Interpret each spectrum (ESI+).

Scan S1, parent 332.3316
91.054:406[C7H7+] 105.033:24 128.954:16 149.060:327 195.971:26 240.269:240[C16H34N+ (loss of C7H8)] 332.331:999[precursor]
Composition C23H42N+; not identified further. Class: Benzene and substituted derivatives. Confidence 1.00. Retention 351 s.

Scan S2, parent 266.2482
81.070:358[C6H9+ (loss of C11H23NO)] 83.086:182[C6H11+ (loss of C11H21NO)] 93.070:79[C7H9+ (loss of C10H23NO)] 95.086:447[C7H11+ (loss of C10H21NO)] 97.101:171[C7H13+ (loss of C10H19NO)] 98.060:78[C5H8NO+ (loss of C12H24)] 109.101:297[C8H13+ (loss of C9H19NO)] 123.117:133[C9H15+ (loss of C8H17NO)] 249.222:248[C17H29O+ (loss of NH3)] 266.248:999[precursor]
Composition C17H32NO+; not identified further. Confidence 0.99. Retention 352 s.

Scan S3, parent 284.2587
81.070:626[C6H9+] 83.086:417[C6H11+] 95.086:795[C7H11+ (loss of C10H23NO2)] 97.101:320[C7H13+ (loss of C10H21NO2)] 109.101:544[C8H13+ (loss of C9H21NO2)] 123.117:230[C9H15+ (loss of C8H19NO2)] 135.117:139[C10H15+ (loss of C7H19NO2)] 243.251:169 249.221:385[C17H29O+ (loss of H2O + NH3)] 266.248:999[C17H32NO+ (loss of H2O)]
Composition C17H34NO2+; not identified further. Confidence 0.99. Retention 352 s.

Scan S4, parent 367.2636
93.070:716[C7H9+] 95.086:755[C7H11+] 105.070:706[C8H9+] 107.086:666[C8H11+] 119.086:999[C9H11+] 131.086:739[C10H11+] 133.101:736[C10H13+] 145.101:996[C11H13+] 157.102:819[C12H13+] 161.096:834[C11H13O+]
Composition C25H35O2+; not identified further. Class: Prenol lipids. Confidence 0.99. Retention 356 s.
Ranked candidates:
- 0.19 CC(C=O)=CC=CC=C(C)C=CC=C(C)C=CC1C(C)=CC(O)CC1(C)C as [M+H]+
- 0.08 CC(C=O)=CC=CC=C(C)C=CC=C(C)C=CC1(O)C(C)(C)CCCC1(C)O as [M+H-H2O]+
- 0.73 other

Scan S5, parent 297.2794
81.070:93[C6H9+] 83.049:51[C5H7O+] 83.086:57[C6H11+] 85.101:64[C6H13+] 95.086:127[C7H11+] 101.060:50[C5H9O2+ (loss of C14H28)] 109.101:57[C8H13+ (loss of C11H24O2)] 232.929:121 250.939:90 297.279:999[precursor]
Composition C19H37O2+; not identified further. Confidence 1.00. Retention 362 s.

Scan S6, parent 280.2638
81.070:888[C6H9+ (loss of C12H25NO)] 83.086:545[C6H11+ (loss of C12H23NO)] 95.086:999[C7H11+ (loss of C11H23NO)] 97.101:433[C7H13+ (loss of C11H21NO)] 109.101:725[C8H13+ (loss of C10H21NO)] 123.117:378[C9H15+ (loss of C9H19NO)] 133.101:352[C10H13+ (loss of C8H21NO)] 245.227:740[C18H29+ (loss of H2O + NH3)] 263.237:941[C18H31O+ (loss of NH3)] 280.264:654[precursor]
Composition C18H34NO+; not identified further. Class: Fatty Acyls. Confidence 0.99. Retention 365 s.

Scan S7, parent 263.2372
81.070:616[C6H9+ (loss of C12H22O)] 93.070:122[C7H9+ (loss of C11H22O)] 95.086:590[C7H11+ (loss of C11H20O)] 109.101:457[C8H13+ (loss of C10H18O)] 121.101:151[C9H13+ (loss of C9H18O)] 123.117:192[C9H15+ (loss of C9H16O)] 133.101:137[C10H13+ (loss of C8H18O)] 137.133:114[C10H17+ (loss of C8H14O)] 245.226:356[C18H29+ (loss of H2O)] 263.237:999[precursor]
Composition C18H31O+; not identified further. Class: Fatty Acyls. Confidence 1.00. Retention 365 s.

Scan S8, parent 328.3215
83.086:132[C6H11+] 86.097:149[C5H12N+] 97.101:123[C7H13+] 111.117:98[C8H15+] 128.107:47[C7H14NO+] 268.300:999[C18H38N+ (loss of C2H4O2)] 310.311:473[C20H40NO+ (loss of H2O)]
Ion C20H42NO2+, likely [M+H]+ of C20H41NO2; structure open. Confidence 0.96. Retention 372 s.
Ranked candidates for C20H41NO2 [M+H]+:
- 0.10 N-[(2S,3R)-3-hydroxyoctadecan-2-yl]acetamide, CCCCCCCCCCCCCCCC(O)C(C)NC(C)=O
- 0.10 N-(18-hydroxyoctadecyl)acetamide, CC(=O)NCCCCCCCCCCCCCCCCCCO
- 0.09 CCCCCCC(O)CCCCCCCCCCCNC(C)=O (in silico)
- 0.71 other

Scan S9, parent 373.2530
81.070:473[C6H9+] 93.070:542[C7H9+] 95.049:641[C6H7O+] 105.070:913[C8H9+] 119.086:999[C9H11+] 143.086:556[C11H11+] 145.101:576[C11H13+] 157.101:681[C12H13+] 169.101:496[C13H13+] 373.253:453[precursor]
Tentative composition C27H33O+. Another ion of the same compound would help confirm this. Confidence 0.65. Retention 373 s.

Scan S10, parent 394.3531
89.060:787 107.071:75[C4H11O3+] 133.086:410 151.097:70[C6H15O4+] 177.112:91 195.123:999[C8H19O5+ (loss of C13H29N)]
Ion C21H48NO5+, likely [M+NH4]+ of C21H44O5; structure open. Class: Organooxygen compounds. Confidence 0.98. Retention 373 s.
Ranked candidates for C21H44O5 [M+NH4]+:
- 0.13 2-[2-[2-(2-tridecoxyethoxy)ethoxy]ethoxy]ethanol, CCCCCCCCCCCCCOCCOCCOCCOCCO
- 0.06 2-[2-[2-(2-tridecan-7-yloxyethoxy)ethoxy]ethoxy]ethanol, CCCCCCC(CCCCCC)OCCOCCOCCOCCO
- 0.04 CCCCCCCCCCCC(C)OCCOCCOCCOCCO (in silico)
- 0.77 other

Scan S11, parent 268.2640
81.070:215[C6H9+ (loss of C11H25NO)] 83.086:460[C6H11+ (loss of C11H23NO)] 95.086:254[C7H11+ (loss of C10H23NO)] 97.101:466[C7H13+ (loss of C10H21NO)] 107.085:209[C8H11+ (loss of C9H23NO)] 121.101:225[C9H13+ (loss of C8H21NO)] 135.117:235[C10H15+ (loss of C7H19NO)] 233.227:328[C17H29+ (loss of H2O + NH3)] 251.237:336[C17H31O+ (loss of NH3)] 268.264:999[precursor]
Composition C17H34NO+; not identified further. Confidence 1.00. Retention 376 s.

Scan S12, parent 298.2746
81.070:653[C6H9+] 83.086:508[C6H11+] 95.086:677[C7H11+] 97.101:336[C7H13+] 109.101:491[C8H13+ (loss of C10H23NO2)] 121.101:132[C9H13+ (loss of C9H23NO2)] 123.117:291[C9H15+ (loss of C9H21NO2)] 135.117:116[C10H15+ (loss of C8H21NO2)] 263.237:421[C18H31O+ (loss of H2O + NH3)] 280.264:999[C18H34NO+ (loss of H2O)]
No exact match. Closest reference: FA 18:2 ([M+H]+ 281.2475), shifted by +17.0265 (+H3N). Ion formula C18H36NO2+. The scaffold is a hypothesis. Retention 382 s.

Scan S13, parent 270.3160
85.101:102[C6H13+ (loss of C12H27N)] 102.064:14 180.899:16 200.201:47 270.316:999[precursor]
Composition C18H40N+; not identified further. Class: Organonitrogen compounds. Confidence 1.00. Retention 383 s.

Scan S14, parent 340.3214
81.070:669[C6H9+] 83.086:868[C6H11+] 95.086:573[C7H11+] 97.101:999[C7H13+] 109.101:400[C8H13+] 111.117:568[C8H15+] 123.117:264[C9H15+] 141.127:304[C9H17O+ (loss of C12H25NO)] 305.284:392[C21H37O+ (loss of H2O + NH3)] 340.323:299[precursor]
Composition C21H42NO2+; not identified further. Confidence 0.99. Retention 385 s.

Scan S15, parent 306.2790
81.070:865[C6H9+] 95.086:999[C7H11+] 109.101:660[C8H13+ (loss of C12H23NO)] 121.101:380[C9H13+ (loss of C11H23NO)] 123.117:357[C9H15+ (loss of C11H21NO)] 135.117:380[C10H15+ (loss of C10H21NO)] 137.133:218[C10H17+ (loss of C10H19NO)] 149.133:244[C11H17+ (loss of C9H19NO)] 289.253:975[C20H33O+ (loss of NH3)] 306.279:401[precursor]
Composition C20H36NO+; not identified further. Confidence 0.99. Retention 387 s.

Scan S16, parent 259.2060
119.086:417[C9H11+ (loss of C9H16O)] 123.117:190[C9H15+ (loss of C9H12O)] 133.101:232[C10H13+ (loss of C8H14O)] 135.080:213[C9H11O+ (loss of C9H16)] 145.101:189[C11H13+ (loss of C7H14O)] 159.117:224[C12H15+ (loss of C6H12O)] 161.133:213[C12H17+ (loss of C6H10O)] 175.148:999[C13H19+ (loss of C5H8O)] 201.164:209[C15H21+ (loss of C3H6O)] 259.206:391[precursor]
Composition C18H27O+; not identified further. Class: Prenol lipids. Confidence 1.00. Retention 387 s.

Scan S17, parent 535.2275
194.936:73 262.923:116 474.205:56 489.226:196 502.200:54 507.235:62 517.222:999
No confident match or formula. Retention 389 s.

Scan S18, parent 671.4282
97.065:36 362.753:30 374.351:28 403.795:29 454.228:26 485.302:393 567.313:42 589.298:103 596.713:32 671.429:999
No confident match or formula. Retention 389 s.

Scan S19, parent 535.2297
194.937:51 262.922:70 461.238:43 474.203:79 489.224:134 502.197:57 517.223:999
Unassigned. Retention 389 s.

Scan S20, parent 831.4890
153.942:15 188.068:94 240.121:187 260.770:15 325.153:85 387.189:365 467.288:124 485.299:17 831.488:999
No annotation. Retention 394 s.

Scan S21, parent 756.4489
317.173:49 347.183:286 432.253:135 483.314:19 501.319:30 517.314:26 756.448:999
No annotation. Retention 403 s.

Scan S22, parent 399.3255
81.070:214[C6H9+] 93.070:199[C7H9+] 95.086:328[C7H11+] 133.101:208[C10H13+] 139.075:229[C8H11O2+] 145.102:297[C11H13+] 323.275:236[C24H35+ (loss of C3H8O2)] 363.306:322[C27H39+ (loss of 2 H2O)] 381.316:999[C27H41O+ (loss of H2O)] 399.327:471[precursor]
Composition C27H43O2+; not identified further. Class: Steroids and steroid derivatives. Confidence 0.90. Retention 404 s.

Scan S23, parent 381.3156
81.070:122[C6H9+] 95.086:114[C7H11+] 157.101:143[C12H13+] 209.133:108[C16H17+ (loss of C11H24O)] 211.148:131[C16H19+ (loss of C11H22O)] 269.190:145[C19H25O+ (loss of C8H16)] 323.274:324[C24H35+ (loss of C3H6O)] 353.321:143[C26H41+ (loss of CO)] 363.305:667[C27H39+ (loss of H2O)] 381.315:999[precursor]
Composition C27H41O+; not identified further. Confidence 1.00. Co-elutes with S22, which gives this ion as a fragment: possibly formed in the source. Retention 406 s.

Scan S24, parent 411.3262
81.070:615[C6H9+] 83.086:651[C6H11+] 95.085:411[C7H11+] 109.101:290[C8H13+] 125.132:360[C9H17+] 199.148:328[C15H19+] 251.179:334[C19H23+ (loss of C9H20O2)] 269.190:441[C19H25O+ (loss of C9H18O)] 393.315:999[C28H41O+ (loss of H2O)] 411.326:841[precursor]
Composition C28H43O2+; not identified further. Confidence 1.00. Retention 409 s.

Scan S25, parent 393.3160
81.070:175[C6H9+] 83.086:220[C6H11+] 95.086:129[C7H11+] 109.101:152[C8H13+] 209.133:134[C16H17+ (loss of C12H24O)] 249.165:234[C19H21+ (loss of C9H20O)] 251.180:196[C19H23+ (loss of C9H18O)] 291.211:141[C22H27+ (loss of C6H14O)] 375.305:999[C28H39+ (loss of H2O)] 393.316:946[precursor]
Composition C28H41O+; not identified further. Confidence 0.99. Co-elutes with S24, which gives this ion as a fragment: possibly formed in the source. Retention 409 s.

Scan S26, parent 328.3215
81.070:194[C6H9+] 83.086:470[C6H11+] 95.086:295[C7H11+] 97.101:402[C7H13+] 109.101:236[C8H13+] 111.117:269[C8H15+] 149.133:235[C11H17+ (loss of C9H25NO2)] 275.273:344[C20H35+ (loss of 2 H2O + NH3)] 293.285:225[C20H37O+ (loss of H2O + NH3)] 310.311:999[C20H40NO+ (loss of H2O)]
Composition C20H42NO2+; not identified further. Confidence 0.98. Retention 410 s.

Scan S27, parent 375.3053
83.086:40[C6H11+] 157.101:28[C12H13+] 183.118:23[C14H15+ (loss of C14H24)] 209.132:23[C16H17+ (loss of C12H22)] 223.148:29[C17H19+ (loss of C11H20)] 225.164:62[C17H21+ (loss of C11H18)] 235.149:37[C18H19+ (loss of C10H20)] 249.165:185[C19H21+ (loss of C9H18)] 250.172:100[C19H22+•] 375.305:999[precursor]
Tentative composition C28H39+. Confidence 0.77. Retention 410 s.

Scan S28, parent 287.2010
95.086:163[C7H11+ (loss of C12H16O2)] 145.101:189[C11H13+ (loss of C8H14O2)] 159.117:145[C12H15+ (loss of C7H12O2)] 201.164:231[C15H21+ (loss of C4H6O2)] 211.148:403[C16H19+ (loss of C3H8O2)] 241.195:529[C18H25+ (loss of CH2O2)] 251.180:340[C19H23+ (loss of 2 H2O)] 259.206:350[C18H27O+ (loss of CO)] 269.190:999[C19H25O+ (loss of H2O)] 287.202:387[precursor]
Composition C19H27O2+; not identified further. Confidence 1.00. Retention 410 s.

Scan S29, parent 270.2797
85.101:19[C6H13+ (loss of C11H23NO)] 158.154:277[C9H20NO+ (loss of C8H16)] 229.236:49 270.280:999[precursor]
Composition C17H36NO+; not identified further. Confidence 0.97. Retention 412 s.
Ranked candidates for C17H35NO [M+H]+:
- 0.14 N-(propan-2-yl)tetradecanamide, CCCCCCCCCCCCCC(=O)NC(C)C
- 0.04 N-octylnonanamide, CCCCCCCCNC(=O)CCCCCCCC
- 0.82 other

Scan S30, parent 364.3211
126.092:59[C7H12NO+] 152.107:54[C9H14NO+] 166.122:101[C10H16NO+ (loss of C13H26O)] 180.139:170[C11H18NO+ (loss of C12H24O)] 194.154:100[C12H20NO+ (loss of C11H22O)] 206.154:58[C13H20NO+ (loss of C10H22O)] 208.170:67[C13H22NO+ (loss of C10H20O)] 248.201:51[C16H26NO+ (loss of C7H16O)] 346.311:999[C23H40NO+ (loss of H2O)] 364.322:195[precursor]
Composition C23H42NO2+; not identified further. Confidence 1.00. Retention 413 s.

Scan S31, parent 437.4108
81.070:87[C6H9+] 84.081:665[C5H10N+] 95.086:51[C7H11+] 112.076:39[C6H10NO+] 123.117:542[C9H15+] 140.143:86[C9H18N+] 143.835:27 364.321:182[C23H42NO2+ (loss of C4H11N)] 437.410:999[precursor]
Ion C27H53N2O2+, likely [M+H]+ of C27H52N2O2; structure open. Confidence 0.87. Retention 414 s.
Ranked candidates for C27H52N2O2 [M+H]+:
- 0.13 CCCCCCCCCCCCCCCCC(=O)C(=O)NC1CC(C)(C)NC(C)(C)C1 (in silico)
- 0.07 CCCCCCC(O)CC=CCCCCCCCC(=O)NC1CC(C)(C)NC(C)(C)C1 (in silico)
- 0.80 other

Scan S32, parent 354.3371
81.070:652[C6H9+] 83.086:846[C6H11+] 85.101:240[C6H13+] 95.086:699[C7H11+] 97.101:999[C7H13+] 109.101:383[C8H13+] 111.117:512[C8H15+] 301.290:251[C22H37+ (loss of 2 H2O + NH3)] 319.300:474[C22H39O+ (loss of H2O + NH3)] 354.337:521[precursor]
Composition C22H44NO2+; not identified further. Confidence 0.96. Retention 418 s.

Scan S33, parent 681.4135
109.101:45[C8H13+] 449.282:34[C31H38NaO+] 467.294:21 509.303:25[C33H42NaO3+ (loss of C9H16O3)] 527.314:109[C33H44NaO4+ (loss of C9H14O2)] 589.352:26 603.382:126[C40H52NaO3+ (loss of C2H6O3)] 621.393:39[C40H54NaO4+ (loss of C2H4O2)] 663.403:51[C42H56NaO5+ (loss of H2O)] 681.414:999[precursor]
Ion C42H58NaO6+, likely [M+Na]+ of C42H58O6; structure open. Class: Prenol lipids. Confidence 0.99. Retention 421 s.
Ranked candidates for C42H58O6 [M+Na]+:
- 0.30 Fucoxanthin, CC(=O)OC1CC(C)(C)C(=C=CC(C)=CC=CC(C)=CC=CC=C(C)C=CC=C(C)C(=O)CC23OC2(C)CC(O)CC3(C)C)C(C)(O)C1
- 0.70 other

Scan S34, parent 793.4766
84.081:132[C5H10N+] 86.097:102[C5H12N+] 120.081:999[C8H10N+] 186.128:125[C13H16N+] 188.143:243[C13H18N+] 214.123:168[C14H16NO+] 256.228:111[C15H30NO2+] 403.295:121[C24H39N2O3+] 600.403:104 747.470:255[C43H63N4O7+ (loss of CH2O2)]
Ion C44H65N4O9+, likely [M+H]+ of C44H64N4O9; structure open. Class: Peptidomimetics. Confidence 0.97. Retention 423 s.

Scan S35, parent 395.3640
81.070:70[C6H9+] 83.086:78[C6H11+] 95.086:97[C7H11+] 97.101:63[C7H13+] 109.101:87[C8H13+] 210.186:61[C13H24NO+ (loss of C11H23NO)] 319.299:91 336.327:137[C22H42NO+ (loss of C2H5NO)] 353.352:115[C22H45N2O+ (loss of C2H2O)] 395.364:999[precursor]
Tentative composition C24H47N2O2+. Confidence 0.78. Retention 424 s.

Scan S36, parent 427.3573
159.081:158[C11H11O+] 175.112:86[C12H15O+] 201.128:265[C14H17O+] 215.143:217[C15H19O+] 227.144:95[C16H19O+] 233.154:258[C15H21O2+ (loss of C14H26)] 245.154:208[C16H21O2+ (loss of C13H26)] 287.200:153[C19H27O2+ (loss of C10H20)] 409.346:60[C29H45O+ (loss of H2O)] 427.358:999[precursor]
Composition C29H47O2+; not identified further. Confidence 1.00. Retention 425 s.

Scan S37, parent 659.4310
105.070:84[C8H9+] 109.101:999[C8H13+] 119.086:151[C9H11+] 133.101:96[C10H13+] 135.081:125[C9H11O+] 145.102:97[C11H13+] 147.081:140[C10H11O+] 149.097:118[C10H13O+] 157.102:107[C12H13+] 213.128:87[C15H17O+]
C42H58O6, seen as [M+H]+. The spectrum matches Fucoxanthin, CC(=O)OC1CC(C)(C)C(=C=CC(C)=CC=CC(C)=CC=CC=C(C)C=CC=C(C)C(=O)CC23OC2(C)CC(O)CC3(C)C)C(C)(O)C1 (MSI level 2). (Lipids and lipid-like molecules / Prenol lipids). Retention 425 s.

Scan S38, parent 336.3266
81.070:749[C6H9+] 83.086:496[C6H11+] 95.086:999[C7H11+] 97.101:464[C7H13+] 109.101:573[C8H13+] 121.101:300[C9H13+] 123.117:285[C9H15+] 301.290:455[C22H37+ (loss of H2O + NH3)] 319.300:833[C22H39O+ (loss of NH3)] 336.327:420[precursor]
Composition C22H42NO+; not identified further. Confidence 0.99. Retention 429 s.

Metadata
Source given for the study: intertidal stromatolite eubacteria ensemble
Acquired on: Q Exactive
Preparation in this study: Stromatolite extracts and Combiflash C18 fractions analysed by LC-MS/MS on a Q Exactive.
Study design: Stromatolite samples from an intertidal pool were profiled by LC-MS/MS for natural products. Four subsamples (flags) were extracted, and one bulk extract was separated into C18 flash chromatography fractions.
Sample: setting: intertidal pool
Data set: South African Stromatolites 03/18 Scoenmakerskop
